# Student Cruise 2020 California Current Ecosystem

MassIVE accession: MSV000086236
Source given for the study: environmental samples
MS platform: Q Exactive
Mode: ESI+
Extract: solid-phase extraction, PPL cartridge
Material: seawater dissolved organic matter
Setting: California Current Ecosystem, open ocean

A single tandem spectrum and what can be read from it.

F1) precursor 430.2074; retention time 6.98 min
110.0968	771
125.0599	510	C7H9O2+
128.1072	999
257.1187	567
275.1294	508
285.1136	482	C17H17O4+ (C3H15NO5 lost)
303.1244	805	C17H19O5+ (C3H13NO4 lost)
317.1400	584	C18H21O5+ (C2H11NO4 lost)
321.1351	576	C17H21O6+ (C3H11NO3 lost)
331.1193	503	C18H19O6+ (C2H13NO3 lost)
335.1506	828	C18H23O6+ (C2H9NO3 lost)
363.1456	843	C19H23O7+ (CH9NO2 lost)
381.1565	699	C19H25O8+ (CH7NO lost)
395.1721	498	C20H27O8+ (H2O + NH3 lost)
Composition C20H32NO9+; not identified further.
